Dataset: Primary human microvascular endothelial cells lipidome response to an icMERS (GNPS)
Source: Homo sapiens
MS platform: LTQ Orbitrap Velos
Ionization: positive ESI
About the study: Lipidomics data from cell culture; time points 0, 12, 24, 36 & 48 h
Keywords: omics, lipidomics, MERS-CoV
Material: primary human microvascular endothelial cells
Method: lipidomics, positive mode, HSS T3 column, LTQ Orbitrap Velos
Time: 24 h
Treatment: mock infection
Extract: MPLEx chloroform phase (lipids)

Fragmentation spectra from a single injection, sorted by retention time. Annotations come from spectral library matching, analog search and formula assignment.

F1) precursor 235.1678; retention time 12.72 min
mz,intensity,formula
97.1005,4,C7H13+ (loss of C8H10O2)
123.0434,4,C7H7O2+ (loss of C8H16)
137.0590,6,C8H9O2+ (loss of C7H14)
147.0797,4,C10H11O+ (loss of C5H12O)
149.0591,3,C9H9O2+ (loss of C6H14)
151.0746,17,C9H11O2+ (loss of C6H12)
161.0954,6,C11H13O+ (loss of C4H10O)
165.0903,23,C10H13O2+ (loss of C5H10)
175.1110,4,C12H15O+ (loss of C3H8O)
179.1058,11,C11H15O2+ (loss of C4H8)
193.1215,5,C12H17O2+ (loss of C3H6)
207.1734,4,C14H23O+ (loss of CO)
217.1577,8,C15H21O+ (loss of H2O)
235.1681,100,C15H23O2+ (precursor)
ID: Ion C15H23O2+, likely [M+H]+ of C15H22O2; structure open. Likely class: Organooxygen compounds.

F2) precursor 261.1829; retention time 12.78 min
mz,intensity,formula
135.0796,3,C9H11O+ (loss of C8H14O)
149.0590,6,C9H9O2+ (loss of C8H16)
149.0953,2,C10H13O+ (loss of C7H12O)
163.1109,2,C11H15O+ (loss of C6H10O)
177.0900,13,C11H13O2+ (loss of C6H12)
187.1109,2,C13H15O+ (loss of C4H10O)
191.1056,7,C12H15O2+ (loss of C5H10)
201.1264,3,C14H17O+ (loss of C3H8O)
205.1212,2,C13H17O2+ (loss of C4H8)
215.1423,2,C15H19O+ (loss of C2H6O)
217.1576,2,C15H21O+ (loss of C2H4O)
233.1504,3,
243.1732,6,C17H23O+ (loss of H2O)
261.1831,100,C17H25O2+ (precursor)
ID: Ion C17H25O2+, likely [M+H]+ of C17H24O2; structure open.

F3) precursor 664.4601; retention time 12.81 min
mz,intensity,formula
121.0641,21,C8H9O+
131.0696,8,C6H11O3+
133.0852,100,C6H13O3+
147.0797,16,C10H11O+
149.0954,6,C10H13O+
165.0902,26,C10H13O2+
177.1112,26,C8H17O4+
191.1058,7,C12H15O2+
209.1162,10,C12H17O3+
233.1888,52,C16H25O+
259.2046,8,C18H27O+
277.2148,87,C18H29O2+
278.2180,5,
321.2406,8,C20H33O3+
ID: Ion C34H66NO11+, likely [M+NH4]+ of C34H62O11; structure open.
Structure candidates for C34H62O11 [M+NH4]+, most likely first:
- 0.47 Oxtoxynol-10, CC(C)(C)CC(C)(C)c1ccc(OCCOCCOCCOCCOCCOCCOCCOCCOCCOCCO)cc1
- 0.09 CCCCCCCCc1ccc(OCCOCCOCCOCCOCCOCCOCCOCCOCCOCCO)cc1
- 0.03 CCCCCC(C)(C)c1ccc(OCCOCCOCCOCCOCCOCCOCCOCCOCCOCCO)cc1
- 0.41 other

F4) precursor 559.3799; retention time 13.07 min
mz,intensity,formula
93.0690,5,C7H9+
119.0486,4,C8H7O+
121.0640,74,C8H9O+
133.0851,62,C6H13O3+
135.0794,6,C9H11O+
147.0797,31,C10H11O+
149.0952,12,C10H13O+
163.1114,5,C11H15O+
165.0902,35,C10H13O2+
177.1117,6,C8H17O4+
177.1261,6,C12H17O+
209.1162,4,C12H17O3+
233.1886,100,C16H25O+
277.2147,49,C18H29O2+
ID: Composition C30H55O9+; not identified further.

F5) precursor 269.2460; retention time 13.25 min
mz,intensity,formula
95.0847,27,C7H11+ (loss of C10H22O2)
109.1004,100,C8H13+ (loss of C9H20O2)
111.1161,30,C8H15+ (loss of C9H18O2)
123.1161,85,C9H15+ (loss of C8H18O2)
127.1110,38,C8H15O+ (loss of C9H18O)
135.1161,24,C10H15+ (loss of C7H18O2)
137.1317,63,C10H17+ (loss of C7H16O2)
149.1316,43,
151.1473,27,C11H19+ (loss of C6H14O2)
163.1471,39,
177.1630,21,
191.1783,53,C14H23+ (loss of C3H10O2)
233.2250,41,C17H29+ (loss of 2 H2O)
269.2455,44,C17H33O2+ (precursor)
ID: Ion C17H33O2+, likely [M+H]+ of C17H32O2; structure open.

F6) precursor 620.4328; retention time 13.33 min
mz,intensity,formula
121.0641,21,C8H9O+
131.0697,7,C6H11O3+
133.0852,100,C6H13O3+
147.0797,14,C10H11O+
165.0902,31,C10H13O2+
177.1112,26,C8H17O4+
191.1056,7,C12H15O2+
209.1162,13,C12H17O3+
233.1888,47,C16H25O+
259.2041,8,C18H27O+
277.2148,89,C18H29O2+
321.2408,10,C20H33O3+
491.2819,5,C24H43O10+ (loss of C8H19N)
603.4073,5,C32H59O10+ (loss of NH3)
ID: Ion C32H62NO10+, likely [M+NH4]+ of C32H58O10; structure open.
Structure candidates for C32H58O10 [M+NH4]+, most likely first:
- 0.44 Igepal CA, CC(C)(C)CC(C)(C)c1ccc(OCCOCCOCCOCCOCCOCCOCCOCCOCCO)cc1
- 0.14 CCCCCCCCc1ccc(OCCOCCOCCOCCOCCOCCOCCOCCOCCO)cc1
- 0.42 other

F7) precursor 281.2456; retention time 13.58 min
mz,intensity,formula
95.0847,42,C7H11+ (loss of C11H22O2)
97.1004,16,C7H13+ (loss of C11H20O2)
109.1004,51,C8H13+ (loss of C10H20O2)
121.1004,19,C9H13+ (loss of C9H20O2)
123.1161,47,C9H15+ (loss of C9H18O2)
137.1317,25,C10H17+ (loss of C8H16O2)
149.1317,20,C11H17+ (loss of C7H16O2)
150.0260,17,
151.1470,18,C11H19+ (loss of C7H14O2)
223.2048,27,C15H27O+ (loss of C3H6O)
239.2359,23,C16H31O+ (loss of C2H2O)
245.2253,19,C18H29+ (loss of 2 H2O)
263.2351,30,C18H31O+ (loss of H2O)
281.2448,100,C18H33O2+ (precursor)
ID: Composition C18H33O2+; not identified further.

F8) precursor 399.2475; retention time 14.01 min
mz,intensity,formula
98.9834,6,H4O4P+
101.0954,10,C6H13O+
124.9991,3,C2H6O4P+
143.0098,15,C2H8O5P+
199.0721,100,C6H16O5P+
243.0979,4,C8H20O6P+ (loss of C10H20O)
296.2935,3,
299.1602,31,C12H28O6P+ (loss of C6H12O)
ID: Putatively Tri(butoxyethyl)phosphate (C18H39O7P, [M+H]+): CCCCOCCOP(=O)(OCCOCCCC)OCCOCCCC

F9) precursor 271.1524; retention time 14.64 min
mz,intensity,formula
93.0690,8,C7H9+ (loss of C7H14O5)
121.0640,100,C8H9O+ (loss of C6H14O4)
133.0851,13,C6H13O3+ (loss of C8H10O2)
135.0797,2,
147.0796,7,C10H11O+ (loss of C4H12O4)
165.0902,32,C10H13O2+ (loss of C4H10O3)
209.1163,3,
ID: Composition C14H23O5+; not identified further. Likely class: Phenol ethers.

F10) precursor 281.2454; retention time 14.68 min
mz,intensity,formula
95.0848,10,C7H11+ (loss of C11H22O2)
97.1004,6,C7H13+ (loss of C11H20O2)
109.1005,16,C8H13+ (loss of C10H20O2)
121.1004,7,C9H13+ (loss of C9H20O2)
123.1161,16,C9H15+ (loss of C9H18O2)
137.1318,8,C10H17+ (loss of C8H16O2)
151.1474,6,C11H19+ (loss of C7H14O2)
223.2046,25,C15H27O+ (loss of C3H6O)
225.1840,6,C14H25O2+ (loss of C4H8)
239.2357,18,C16H31O+ (loss of C2H2O)
245.2253,8,C18H29+ (loss of 2 H2O)
263.1994,8,
263.2359,21,C18H31O+ (loss of H2O)
281.2457,100,C18H33O2+ (precursor)
ID: Composition C18H33O2+; not identified further.

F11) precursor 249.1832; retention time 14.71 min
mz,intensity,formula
109.1005,7,C8H13+ (loss of C8H12O2)
135.0797,14,C9H11O+ (loss of C7H14O)
147.0800,3,C10H11O+ (loss of C6H14O)
149.0590,3,C9H9O2+ (loss of C7H16)
149.0953,7,C10H13O+ (loss of C6H12O)
151.0746,12,C9H11O2+ (loss of C7H14)
161.0953,4,C11H13O+ (loss of C5H12O)
163.1111,3,C11H15O+ (loss of C5H10O)
165.0903,8,C10H13O2+ (loss of C6H12)
175.1110,13,C12H15O+ (loss of C4H10O)
179.1058,9,C11H15O2+ (loss of C5H10)
193.1214,4,C12H17O2+ (loss of C4H8)
231.1734,8,C16H23O+ (loss of H2O)
249.1837,100,C16H25O2+ (precursor)
ID: Ion C16H25O2+, likely [M+H]+ of C16H24O2; structure open.

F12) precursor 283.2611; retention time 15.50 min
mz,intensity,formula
95.0848,11,C7H11+ (loss of C11H24O2)
97.1003,7,C7H13+ (loss of C11H22O2)
109.1004,16,C8H13+ (loss of C10H22O2)
121.1006,7,C9H13+ (loss of C9H22O2)
123.1161,18,C9H15+ (loss of C9H20O2)
137.1318,11,C10H17+ (loss of C8H18O2)
149.1317,7,C11H17+ (loss of C7H18O2)
151.1474,11,C11H19+ (loss of C7H16O2)
163.1473,9,
227.0822,10,
247.2410,13,C18H31+ (loss of 2 H2O)
265.2150,10,
265.2511,11,C18H33O+ (loss of H2O)
283.2614,100,C18H35O2+ (precursor)
ID: Ion C18H35O2+, likely [M+H]+ of C18H34O2; structure open.

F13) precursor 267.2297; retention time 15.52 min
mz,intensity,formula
95.0847,11,C7H11+ (loss of C10H20O2)
109.1004,12,C8H13+ (loss of C9H18O2)
113.0590,9,C6H9O2+ (loss of C11H22)
123.1161,15,C9H15+ (loss of C8H16O2)
137.1317,19,C10H17+ (loss of C7H14O2)
151.1473,12,C11H19+ (loss of C6H12O2)
165.1266,10,C11H17O+ (loss of C6H14O)
165.1629,7,C12H21+ (loss of C5H10O2)
179.1423,8,C12H19O+ (loss of C5H12O)
183.1370,26,C11H19O2+ (loss of C6H12)
221.2253,9,C16H29+ (loss of CH2O2)
231.2093,9,C17H27+ (loss of 2 H2O)
249.2201,31,C17H29O+ (loss of H2O)
267.2301,100,C17H31O2+ (precursor)
ID: Ion C17H31O2+, likely [M+H]+ of C17H30O2; structure open.
Structure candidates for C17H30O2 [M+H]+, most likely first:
- 0.22 4-dodecyl-2-methyl-2H-furan-5-one, CCCCCCCCCCCCC1=CC(C)OC1=O
- 0.07 Capensifuranone, CCCC(C)CC(C)CC(C)C1OC(=O)C(C)=C1C
- 0.06 2-heptyl-4-hexyl-2H-furan-5-one, CCCCCCCC1C=C(CCCCCC)C(=O)O1
- 0.65 other

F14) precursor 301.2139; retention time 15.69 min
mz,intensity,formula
135.0797,5,C9H11O+ (loss of C11H18O)
137.1319,2,C10H17+ (loss of C10H12O2)
140.1427,8,
149.0589,9,C9H9O2+ (loss of C11H20)
175.1114,2,C12H15O+ (loss of C8H14O)
189.0899,7,C12H13O2+ (loss of C8H16)
201.1263,2,C14H17O+ (loss of C6H12O)
203.1052,2,C13H15O2+ (loss of C7H14)
217.1212,29,C14H17O2+ (loss of C6H12)
245.1520,2,C16H21O2+ (loss of C4H8)
263.7320,2,
264.2334,3,
283.2047,4,C20H27O+ (loss of H2O)
301.2144,100,C20H29O2+ (precursor)
ID: Composition C20H29O2+; not identified further.

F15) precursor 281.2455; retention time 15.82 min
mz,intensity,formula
95.0847,8,C7H11+ (loss of C11H22O2)
97.1003,6,C7H13+ (loss of C11H20O2)
109.1004,12,C8H13+ (loss of C10H20O2)
121.1003,5,C9H13+ (loss of C9H20O2)
123.1161,13,C9H15+ (loss of C9H18O2)
135.1162,5,C10H15+ (loss of C8H18O2)
137.1319,6,C10H17+ (loss of C8H16O2)
151.1472,5,C11H19+ (loss of C7H14O2)
205.1940,5,C15H25+ (loss of C3H8O2)
223.2045,12,C15H27O+ (loss of C3H6O)
239.2356,9,C16H31O+ (loss of C2H2O)
245.2248,8,C18H29+ (loss of 2 H2O)
263.2356,14,C18H31O+ (loss of H2O)
281.2459,100,C18H33O2+ (precursor)
ID: Composition C18H33O2+; not identified further.

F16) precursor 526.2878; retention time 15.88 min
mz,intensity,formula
93.0692,2,
95.0851,4,
105.0693,2,
119.0850,3,
123.0791,3,
133.0851,23,
164.0072,2,
177.1114,6,
227.1993,30,C14H27O2+
255.2306,49,C16H31O2+
327.1983,6,
354.2801,2,
385.2716,100,C25H37O3+ (loss of C2H8NO4P)
483.2422,6,
ID: LPE 22:6, C27H44NO7P, [M+H]+; lysophosphatidylethanolamine by its class-specific fragments.

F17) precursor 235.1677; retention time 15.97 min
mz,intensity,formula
95.0847,5,C7H11+ (loss of C8H12O2)
113.0591,3,C6H9O2+ (loss of C9H14)
135.0797,6,C9H11O+ (loss of C6H12O)
137.0590,4,C8H9O2+ (loss of C7H14)
147.0797,3,C10H11O+ (loss of C5H12O)
151.0746,11,C9H11O2+ (loss of C6H12)
161.0953,11,C11H13O+ (loss of C4H10O)
165.0902,16,C10H13O2+ (loss of C5H10)
175.1110,4,C12H15O+ (loss of C3H8O)
179.1057,8,C11H15O2+ (loss of C4H8)
193.1215,4,C12H17O2+ (loss of C3H6)
207.1733,3,C14H23O+ (loss of CO)
217.1576,6,C15H21O+ (loss of H2O)
235.1681,100,C15H23O2+ (precursor)
ID: Ion C15H23O2+, likely [M+H]+ of C15H22O2; structure open. Likely class: Organooxygen compounds.

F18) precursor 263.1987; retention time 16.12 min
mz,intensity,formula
109.1003,2,C8H13+ (loss of C9H14O2)
123.1161,5,C9H15+ (loss of C8H12O2)
135.0797,9,C9H11O+ (loss of C8H16O)
149.0590,2,C9H9O2+ (loss of C8H18)
149.0953,7,C10H13O+ (loss of C7H14O)
151.0745,9,C9H11O2+ (loss of C8H16)
161.0953,4,C11H13O+ (loss of C6H14O)
165.0902,7,C10H13O2+ (loss of C7H14)
175.1109,15,C12H15O+ (loss of C5H12O)
179.1056,8,C11H15O2+ (loss of C6H12)
189.1265,4,C13H17O+ (loss of C4H10O)
245.1891,5,C17H25O+ (loss of H2O)
245.2251,5,
263.1993,100,C17H27O2+ (precursor)
ID: Composition C17H27O2+; not identified further.

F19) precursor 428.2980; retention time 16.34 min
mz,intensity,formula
121.0640,11,C8H9O+
133.0851,9,
165.0901,22,C10H13O2+
177.1113,3,
183.1004,3,
209.1160,10,C12H17O3+
233.1889,3,
271.1523,100,C14H23O5+ (loss of C9H19NO)
277.2145,7,C18H29O2+ (loss of C5H13NO4)
299.1471,7,C15H23O6+ (loss of C8H19N)
383.2758,2,
428.2972,4,C23H42NO6+ (precursor)
ID: Composition C23H42NO6+; not identified further. Likely class: Benzene and substituted derivatives.

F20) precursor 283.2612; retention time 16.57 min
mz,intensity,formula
95.0847,18,C7H11+ (loss of C11H24O2)
97.1005,9,C7H13+ (loss of C11H22O2)
109.1005,22,C8H13+ (loss of C10H22O2)
111.1162,8,C8H15+ (loss of C10H20O2)
121.1004,7,C9H13+ (loss of C9H22O2)
123.1162,20,C9H15+ (loss of C9H20O2)
135.1163,9,C10H15+ (loss of C8H20O2)
137.1319,10,C10H17+ (loss of C8H18O2)
149.1317,9,C11H17+ (loss of C7H18O2)
151.1474,10,C11H19+ (loss of C7H16O2)
163.1474,8,
247.2410,11,C18H31+ (loss of 2 H2O)
265.2514,10,C18H33O+ (loss of H2O)
283.2616,100,C18H35O2+ (precursor)
ID: Ion C18H35O2+, likely [M+H]+ of C18H34O2; structure open.

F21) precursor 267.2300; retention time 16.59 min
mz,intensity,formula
95.0848,11,C7H11+ (loss of C10H20O2)
109.1004,13,C8H13+ (loss of C9H18O2)
113.0589,8,C6H9O2+ (loss of C11H22)
123.1161,16,C9H15+ (loss of C8H16O2)
137.1317,21,C10H17+ (loss of C7H14O2)
141.0903,7,C8H13O2+ (loss of C9H18)
151.1474,13,C11H19+ (loss of C6H12O2)
165.1265,9,C11H17O+ (loss of C6H14O)
179.1420,9,C12H19O+ (loss of C5H12O)
183.1370,24,C11H19O2+ (loss of C6H12)
221.2251,10,C16H29+ (loss of CH2O2)
231.2094,9,C17H27+ (loss of 2 H2O)
249.2201,35,C17H29O+ (loss of H2O)
267.2303,100,C17H31O2+ (precursor)
ID: Ion C17H31O2+, likely [M+H]+ of C17H30O2; structure open.
Structure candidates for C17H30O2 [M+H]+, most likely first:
- 0.22 4-dodecyl-2-methyl-2H-furan-5-one, CCCCCCCCCCCCC1=CC(C)OC1=O
- 0.07 Capensifuranone, CCCC(C)CC(C)CC(C)C1OC(=O)C(C)=C1C
- 0.06 2-heptyl-4-hexyl-2H-furan-5-one, CCCCCCCC1C=C(CCCCCC)C(=O)O1
- 0.65 other

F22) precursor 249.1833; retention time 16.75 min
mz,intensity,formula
109.1004,4,C8H13+ (loss of C8H12O2)
123.1160,2,C9H15+ (loss of C7H10O2)
135.0797,6,C9H11O+ (loss of C7H14O)
147.0797,2,C10H11O+ (loss of C6H14O)
149.0590,2,C9H9O2+ (loss of C7H16)
149.0954,5,C10H13O+ (loss of C6H12O)
151.0745,11,C9H11O2+ (loss of C7H14)
161.0953,3,C11H13O+ (loss of C5H12O)
165.0902,8,C10H13O2+ (loss of C6H12)
175.1108,6,C12H15O+ (loss of C4H10O)
179.1057,7,C11H15O2+ (loss of C5H10)
193.1212,4,C12H17O2+ (loss of C4H8)
231.1732,5,C16H23O+ (loss of H2O)
249.1835,100,C16H25O2+ (precursor)
ID: Ion C16H25O2+, likely [M+H]+ of C16H24O2; structure open.

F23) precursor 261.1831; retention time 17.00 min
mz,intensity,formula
121.1004,2,C9H13+ (loss of C8H12O2)
135.0797,3,C9H11O+ (loss of C8H14O)
149.0590,12,C9H9O2+ (loss of C8H16)
149.0952,2,C10H13O+ (loss of C7H12O)
173.0951,2,C12H13O+ (loss of C5H12O)
177.0900,10,C11H13O2+ (loss of C6H12)
187.1109,2,C13H15O+ (loss of C4H10O)
191.1056,11,C12H15O2+ (loss of C5H10)
201.1263,2,C14H17O+ (loss of C3H8O)
205.1211,4,C13H17O2+ (loss of C4H8)
215.1419,2,C15H19O+ (loss of C2H6O)
217.1576,2,C15H21O+ (loss of C2H4O)
243.1731,6,C17H23O+ (loss of H2O)
261.1834,100,C17H25O2+ (precursor)
ID: Ion C17H25O2+, likely [M+H]+ of C17H24O2; structure open.

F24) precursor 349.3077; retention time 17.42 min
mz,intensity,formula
95.0847,7,C7H11+
97.0641,5,C6H9O+
109.1004,16,C8H13+
111.1161,6,C8H15+
123.0798,6,C8H11O+
123.1161,12,C9H15+
125.0955,5,C8H13O+
137.1317,8,C10H17+
149.1317,7,C11H17+
151.1474,10,C11H19+ (loss of C12H22O2)
191.1782,5,C14H23+ (loss of C9H18O2)
237.1446,10,
331.2985,6,C23H39O+ (loss of H2O)
349.3064,100,C23H41O2+ (precursor)
ID: Composition C23H41O2+; not identified further.

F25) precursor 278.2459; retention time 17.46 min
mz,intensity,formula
95.0862,6,
127.1111,14,C8H15O+ (loss of C10H17N)
138.0908,11,C8H12NO+ (loss of C10H20)
157.8320,6,
184.8773,6,
250.2490,12,
260.2351,11,C18H30N+ (loss of H2O)
278.2457,100,C18H32NO+ (precursor)
ID: Composition C18H32NO+; not identified further.
Structure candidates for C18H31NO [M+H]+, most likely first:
- 0.41 CCC=CC1C=CC2CCCC2C1CCC(O)C(C)N
- 0.59 other

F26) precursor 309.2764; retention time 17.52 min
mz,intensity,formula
95.0847,9,C7H11+
97.1005,5,C7H13+
109.1004,23,C8H13+
123.1161,16,C9H15+ (loss of C11H22O2)
137.1317,10,C10H17+ (loss of C10H20O2)
149.1317,6,C11H17+ (loss of C9H20O2)
151.1471,10,C11H19+ (loss of C9H18O2)
163.1474,6,C12H19+ (loss of C8H18O2)
165.1629,6,C12H21+ (loss of C8H16O2)
251.2357,24,C17H31O+ (loss of C3H6O)
267.2666,18,C18H35O+ (loss of C2H2O)
273.2563,5,C20H33+ (loss of 2 H2O)
291.2669,11,C20H35O+ (loss of H2O)
309.2765,100,C20H37O2+ (precursor)
ID: Composition C20H37O2+; not identified further.

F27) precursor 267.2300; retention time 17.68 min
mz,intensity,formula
95.0847,21,C7H11+ (loss of C10H20O2)
109.1004,24,C8H13+ (loss of C9H18O2)
113.0589,17,C6H9O2+ (loss of C11H22)
123.1161,25,C9H15+ (loss of C8H16O2)
137.1317,39,C10H17+ (loss of C7H14O2)
141.0903,11,C8H13O2+ (loss of C9H18)
151.1473,20,C11H19+ (loss of C6H12O2)
165.1265,14,C11H17O+ (loss of C6H14O)
179.1421,16,C12H19O+ (loss of C5H12O)
183.1371,33,C11H19O2+ (loss of C6H12)
221.2252,13,C16H29+ (loss of CH2O2)
231.2094,13,C17H27+ (loss of 2 H2O)
249.2200,44,C17H29O+ (loss of H2O)
267.2303,100,C17H31O2+ (precursor)
ID: Ion C17H31O2+, likely [M+H]+ of C17H30O2; structure open.
Structure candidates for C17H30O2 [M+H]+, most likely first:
- 0.22 4-dodecyl-2-methyl-2H-furan-5-one, CCCCCCCCCCCCC1=CC(C)OC1=O
- 0.07 Capensifuranone, CCCC(C)CC(C)CC(C)C1OC(=O)C(C)=C1C
- 0.06 2-heptyl-4-hexyl-2H-furan-5-one, CCCCCCCC1C=C(CCCCCC)C(=O)O1
- 0.65 other

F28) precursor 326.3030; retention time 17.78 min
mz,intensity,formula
284.2931,17,C18H38NO+ (loss of C2H2O)
298.3085,76,C19H40NO+ (loss of CO)
326.3036,100,C20H40NO2+ (precursor)
ID: Composition C20H40NO2+; not identified further.

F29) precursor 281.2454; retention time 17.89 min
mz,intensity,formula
95.0846,8,C7H11+ (loss of C11H22O2)
97.1003,7,C7H13+ (loss of C11H20O2)
109.1004,11,C8H13+ (loss of C10H20O2)
113.0590,8,C6H9O2+ (loss of C12H24)
123.1159,10,C9H15+ (loss of C9H18O2)
137.1317,9,C10H17+ (loss of C8H16O2)
151.1472,9,C11H19+ (loss of C7H14O2)
155.1056,7,C9H15O2+ (loss of C9H18)
235.2408,7,C17H31+ (loss of CH2O2)
245.2246,8,C18H29+ (loss of 2 H2O)
246.2284,6,
263.2354,16,C18H31O+ (loss of H2O)
264.2388,11,
281.2458,100,C18H33O2+ (precursor)
ID: Composition C18H33O2+; not identified further.

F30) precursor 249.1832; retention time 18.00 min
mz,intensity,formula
109.1004,9,C8H13+ (loss of C8H12O2)
123.1160,4,C9H15+ (loss of C7H10O2)
135.0796,18,C9H11O+ (loss of C7H14O)
147.0797,8,C10H11O+ (loss of C6H14O)
149.0953,7,C10H13O+ (loss of C6H12O)
151.0745,13,C9H11O2+ (loss of C7H14)
161.0951,10,C11H13O+ (loss of C5H12O)
163.1108,3,C11H15O+ (loss of C5H10O)
165.0901,13,C10H13O2+ (loss of C6H12)
175.1108,18,C12H15O+ (loss of C4H10O)
179.1056,7,C11H15O2+ (loss of C5H10)
193.1213,7,C12H17O2+ (loss of C4H8)
231.1730,6,C16H23O+ (loss of H2O)
249.1834,100,C16H25O2+ (precursor)
ID: Ion C16H25O2+, likely [M+H]+ of C16H24O2; structure open.

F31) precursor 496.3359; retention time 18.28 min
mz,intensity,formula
104.1062,45,C5H14NO+
184.0723,100,C5H15NO4P+
258.1088,2,
313.2720,3,
478.3267,11,C24H49NO6P+ (loss of H2O)
496.3372,25,C24H51NO7P+ (precursor)
ID: [M+H]+ of LPC 16:0, C24H50NO7P (rule-based lipid annotation). The spectrum gives chain length, not branching or attachment site.

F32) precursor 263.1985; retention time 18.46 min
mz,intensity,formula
95.0847,4,C7H11+ (loss of C10H16O2)
109.1004,5,C8H13+ (loss of C9H14O2)
123.1161,10,C9H15+ (loss of C8H12O2)
135.0797,19,C9H11O+ (loss of C8H16O)
147.0797,5,C10H11O+ (loss of C7H16O)
149.0952,10,C10H13O+ (loss of C7H14O)
151.0745,16,C9H11O2+ (loss of C8H16)
161.0954,10,C11H13O+ (loss of C6H14O)
165.0901,13,C10H13O2+ (loss of C7H14)
175.1108,20,C12H15O+ (loss of C5H12O)
179.1056,9,C11H15O2+ (loss of C6H12)
189.1265,8,C13H17O+ (loss of C4H10O)
245.2249,7,
263.1991,100,C17H27O2+ (precursor)
ID: Composition C17H27O2+; not identified further.

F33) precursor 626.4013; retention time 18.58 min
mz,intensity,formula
133.0638,6,C9H9O+
135.0795,42,C9H11O+
173.0951,16,C12H13O+
189.1254,2,
191.1051,3,
235.1317,3,
253.1417,5,C14H21O4+
255.2301,10,C16H31O2+
285.1467,38,C18H21O3+
309.2039,13,C18H29O4+
341.2089,100,C22H29O3+
417.2028,3,
ID: Ion C37H56NO7+, likely [M+NH4]+ of C37H52O7; structure open.
